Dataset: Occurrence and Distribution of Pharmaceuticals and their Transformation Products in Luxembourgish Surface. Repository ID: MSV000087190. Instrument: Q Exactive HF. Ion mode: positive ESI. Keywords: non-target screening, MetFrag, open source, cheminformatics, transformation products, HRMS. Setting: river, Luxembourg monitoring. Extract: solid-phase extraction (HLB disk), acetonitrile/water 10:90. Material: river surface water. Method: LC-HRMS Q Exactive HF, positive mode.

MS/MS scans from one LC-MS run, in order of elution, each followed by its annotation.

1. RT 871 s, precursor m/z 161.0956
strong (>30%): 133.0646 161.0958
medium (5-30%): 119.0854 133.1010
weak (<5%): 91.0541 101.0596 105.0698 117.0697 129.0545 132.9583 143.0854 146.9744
Fragments: 133.1010 C10H13+, 133.0646 C9H9O+, 119.0854 C9H11+, 105.0698 C8H9+. Ion formula C11H13O+; adduct and structure open.

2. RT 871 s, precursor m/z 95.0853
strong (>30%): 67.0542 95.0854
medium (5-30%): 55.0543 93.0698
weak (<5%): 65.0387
Main product ions: 67.0542 C5H7+, 65.0387 C5H5+, 55.0543 C4H7+. Ion formula C7H11+; adduct and structure open.

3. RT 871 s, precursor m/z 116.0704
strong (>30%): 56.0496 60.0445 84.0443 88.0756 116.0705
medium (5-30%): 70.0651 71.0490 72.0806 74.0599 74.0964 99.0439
Fragments: 88.0756 C4H10NO+, 84.0443 C4H6NO+, 60.0445 C2H6NO+, 56.0496 C3H6N+. Ion formula C5H10NO2+; adduct and structure open.

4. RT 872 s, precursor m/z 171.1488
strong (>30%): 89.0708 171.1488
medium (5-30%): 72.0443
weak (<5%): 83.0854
Peaks explained: 89.0708 C3H9N2O+, 72.0443 C3H6NO+. Likely formula C9H18N2O ([M+H]+, ion C9H19N2O+).
Candidates for C9H18N2O [M+H]+, with the chance of each: 3-Cyclohexyl-1,1-dimethylurea, CN(C)C(=O)NC1CCCCC1 (0.20); something else (0.80)

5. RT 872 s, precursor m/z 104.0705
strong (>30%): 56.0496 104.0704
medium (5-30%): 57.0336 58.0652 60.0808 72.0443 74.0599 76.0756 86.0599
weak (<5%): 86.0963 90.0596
Fragment formulas: 58.0652 C3H8N+, 56.0496 C3H6N+. Ion formula C4H10NO2+; adduct and structure open.

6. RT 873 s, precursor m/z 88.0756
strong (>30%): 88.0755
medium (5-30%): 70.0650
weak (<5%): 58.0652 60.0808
Fragments: 70.0650 C4H8N+, 60.0808 C3H10N+, 58.0652 C3H8N+. Ion formula C4H10NO+; adduct and structure open. Possibly formed in the source.

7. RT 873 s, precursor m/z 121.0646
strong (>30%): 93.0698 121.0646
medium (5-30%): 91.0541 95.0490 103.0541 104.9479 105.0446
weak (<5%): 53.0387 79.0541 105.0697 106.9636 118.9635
Fragments: 103.0541 C8H7+, 95.0490 C6H7O+, 93.0698 C7H9+, 91.0541 C7H7+. Ion formula C8H9O+; adduct and structure open.

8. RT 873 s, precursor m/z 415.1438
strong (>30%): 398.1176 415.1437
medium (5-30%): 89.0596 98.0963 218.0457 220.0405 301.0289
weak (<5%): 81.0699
Fragment formulas: 398.1176 C17H18F6NO3+, 98.0963 C6H12N+. C17H20F6N2O3, seen as [M+H]+; assigned to flecainide, O=C(NCC1CCCCN1)c1cc(OCC(F)(F)F)ccc1OCC(F)(F)F. Class: Benzene and substituted derivatives.
Candidates for C17H20F6N2O3 [M+H]+, with the chance of each: flecainide, O=C(NCC1CCCCN1)c1cc(OCC(F)(F)F)ccc1OCC(F)(F)F (0.92); something else (0.08)

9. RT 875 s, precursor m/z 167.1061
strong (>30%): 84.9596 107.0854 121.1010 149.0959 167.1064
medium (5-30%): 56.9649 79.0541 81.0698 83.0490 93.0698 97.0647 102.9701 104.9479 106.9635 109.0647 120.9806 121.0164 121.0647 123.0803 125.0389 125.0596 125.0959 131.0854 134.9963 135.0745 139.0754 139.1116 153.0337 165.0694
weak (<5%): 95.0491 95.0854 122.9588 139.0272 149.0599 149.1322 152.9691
Main product ions: 149.0959 C10H13O+, 125.0959 C8H13O+, 121.1010 C9H13+, 109.0647 C7H9O+, 107.0854 C8H11+, 93.0698 C7H9+. Ion formula C10H15O2+; adduct and structure open.

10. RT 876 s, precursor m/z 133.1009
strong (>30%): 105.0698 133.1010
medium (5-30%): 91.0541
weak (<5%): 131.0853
Assigned ions: 105.0698 C8H9+, 91.0541 C7H7+. Ion formula C10H13+; adduct and structure open.

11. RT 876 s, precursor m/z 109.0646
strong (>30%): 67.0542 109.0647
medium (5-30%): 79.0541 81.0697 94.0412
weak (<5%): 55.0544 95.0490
Fragment formulas: 81.0697 C6H9+, 79.0541 C6H7+, 67.0542 C5H7+. Ion formula C7H9O+; adduct and structure open.

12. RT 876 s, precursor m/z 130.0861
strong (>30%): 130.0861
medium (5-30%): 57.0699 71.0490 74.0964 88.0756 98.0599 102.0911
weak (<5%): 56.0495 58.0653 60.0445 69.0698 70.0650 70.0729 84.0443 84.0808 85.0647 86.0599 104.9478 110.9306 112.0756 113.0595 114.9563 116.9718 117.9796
Assigned ions: 98.0599 C5H8NO+, 74.0964 C4H12N+, 57.0699 C4H9+. Ion formula C6H12NO2+; adduct and structure open.

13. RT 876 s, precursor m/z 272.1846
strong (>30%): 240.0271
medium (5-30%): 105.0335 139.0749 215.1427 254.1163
Unassigned.

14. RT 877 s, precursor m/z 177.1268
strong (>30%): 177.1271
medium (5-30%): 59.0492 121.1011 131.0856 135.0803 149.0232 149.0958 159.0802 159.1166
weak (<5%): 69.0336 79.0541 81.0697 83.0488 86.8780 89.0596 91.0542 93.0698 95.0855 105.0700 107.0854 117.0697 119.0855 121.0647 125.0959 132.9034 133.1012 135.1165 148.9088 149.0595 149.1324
Ion formula C12H17O+; adduct and structure open.

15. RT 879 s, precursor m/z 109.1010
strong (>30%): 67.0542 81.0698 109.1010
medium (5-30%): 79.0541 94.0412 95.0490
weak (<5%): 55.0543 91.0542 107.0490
Assigned ions: 81.0698 C6H9+, 79.0541 C6H7+, 67.0542 C5H7+, 55.0543 C4H7+. Ion formula C8H13+; adduct and structure open.

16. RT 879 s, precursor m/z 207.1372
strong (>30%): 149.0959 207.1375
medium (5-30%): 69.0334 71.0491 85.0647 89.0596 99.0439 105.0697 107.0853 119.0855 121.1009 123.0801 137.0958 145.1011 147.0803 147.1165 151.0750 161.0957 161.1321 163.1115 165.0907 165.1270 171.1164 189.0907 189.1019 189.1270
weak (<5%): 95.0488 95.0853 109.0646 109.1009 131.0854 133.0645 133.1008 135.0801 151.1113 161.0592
Fragments: 149.0959 C10H13O+, 99.0439 C5H7O2+. Ion formula C13H19O2+; adduct and structure open.

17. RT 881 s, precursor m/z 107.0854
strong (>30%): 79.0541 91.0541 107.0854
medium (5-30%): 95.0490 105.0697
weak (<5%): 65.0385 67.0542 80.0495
Fragment formulas: 91.0541 C7H7+, 79.0541 C6H7+, 67.0542 C5H7+, 65.0385 C5H5+. Ion formula C8H11+; adduct and structure open.
Candidates for C8H12O [M+H-H2O]+, with the chance of each: 2,5-dimethylcyclohexa-2,4-dien-1-ol, CC1=CC=C(C)C(O)C1 (0.07); 1,5-dimethylcyclohexa-2,4-dien-1-ol, CC1=CC=CC(C)(O)C1 (0.06); 1,4-dimethylcyclohexa-2,4-dien-1-ol, CC1=CCC(C)(O)C=C1 (0.05); something else (0.82)

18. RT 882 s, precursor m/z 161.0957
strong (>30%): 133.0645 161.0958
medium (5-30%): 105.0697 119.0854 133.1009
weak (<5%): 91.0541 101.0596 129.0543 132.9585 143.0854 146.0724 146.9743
Fragment formulas: 143.0854 C11H11+, 133.1009 C10H13+, 133.0645 C9H9O+, 119.0854 C9H11+, 105.0697 C8H9+, 91.0541 C7H7+. Ion formula C11H13O+; adduct and structure open.
